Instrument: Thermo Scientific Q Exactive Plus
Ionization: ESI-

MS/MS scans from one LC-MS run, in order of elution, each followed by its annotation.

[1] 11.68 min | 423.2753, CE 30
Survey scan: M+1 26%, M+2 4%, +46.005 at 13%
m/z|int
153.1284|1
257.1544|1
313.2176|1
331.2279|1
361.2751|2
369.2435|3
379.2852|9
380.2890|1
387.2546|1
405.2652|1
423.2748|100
The ion is C24H39O6-. Likely class: Steroids and steroid derivatives.
Peak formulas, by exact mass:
- 153.1284 = C10H17O-
- 313.2176 = C21H29O2- loss of C3H10O4
- 331.2279 = C21H31O3- loss of C3H8O3
- 361.2751 = C23H37O3- loss of CH2O3
- 369.2435 = C24H33O3- loss of 3 H2O
- 379.2852 = C23H39O4- loss of CO2
- 387.2546 = C24H35O4- loss of 2 H2O
- 405.2652 = C24H37O5- loss of H2O
- 423.2748 = C24H39O6- (precursor)

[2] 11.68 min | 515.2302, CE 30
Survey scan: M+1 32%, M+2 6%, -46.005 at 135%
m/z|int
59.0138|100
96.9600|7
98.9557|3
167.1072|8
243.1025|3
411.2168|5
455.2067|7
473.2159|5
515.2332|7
The ion is C28H35O9-.
Peak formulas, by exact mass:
- 59.0138 = C2H3O2-
- 167.1072 = C10H15O2-
- 411.2168 = C25H31O5- loss of C3H4O4
- 455.2067 = C26H31O7- loss of C2H4O2
- 515.2332 = C28H35O9- (precursor)

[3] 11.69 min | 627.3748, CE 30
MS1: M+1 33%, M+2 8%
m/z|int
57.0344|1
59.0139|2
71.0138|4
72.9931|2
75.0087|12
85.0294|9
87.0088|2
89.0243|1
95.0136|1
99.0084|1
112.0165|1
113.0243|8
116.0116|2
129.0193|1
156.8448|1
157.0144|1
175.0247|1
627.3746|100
The ion is C33H55O11-. Likely class: Steroids and steroid derivatives.
Peak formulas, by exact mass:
- 57.0344 = C3H5O-
- 59.0139 = C2H3O2-
- 71.0138 = C3H3O2-
- 72.9931 = C2HO3-
- 75.0087 = C2H3O3-
- 85.0294 = C4H5O2-
- 87.0088 = C3H3O3-
- 89.0243 = C3H5O3-
- 95.0136 = C5H3O2-
- 99.0084 = C4H3O3-
- 113.0243 = C5H5O3-
- 129.0193 = C5H5O4-
- 157.0144 = C6H5O5-
- 175.0247 = C6H7O6-
- 627.3746 = C33H55O11- (precursor)

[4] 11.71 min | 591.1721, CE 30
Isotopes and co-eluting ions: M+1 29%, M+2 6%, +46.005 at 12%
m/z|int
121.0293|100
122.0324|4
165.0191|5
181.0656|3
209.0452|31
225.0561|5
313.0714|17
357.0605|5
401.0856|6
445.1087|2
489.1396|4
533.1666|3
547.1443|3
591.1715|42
Ion C28H31O14-, likely [M-H]- of C28H32O14; structure open.
Peak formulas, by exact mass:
- 121.0293 = C7H5O2-
- 165.0191 = C8H5O4-
- 209.0452 = C10H9O5-
- 225.0561 = C14H9O3-
- 313.0714 = C17H13O6-
- 357.0605 = C18H13O8-
- 489.1396 = C24H25O11- loss of C4H6O3
- 591.1715 = C28H31O14- (precursor)

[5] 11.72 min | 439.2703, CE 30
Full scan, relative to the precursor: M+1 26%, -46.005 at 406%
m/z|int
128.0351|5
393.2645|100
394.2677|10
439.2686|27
The ion is C24H39O7-. Likely class: Steroids and steroid derivatives.
Peak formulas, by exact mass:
- 393.2645 = C23H37O5- loss of CH2O2
- 439.2686 = C24H39O7- (precursor)
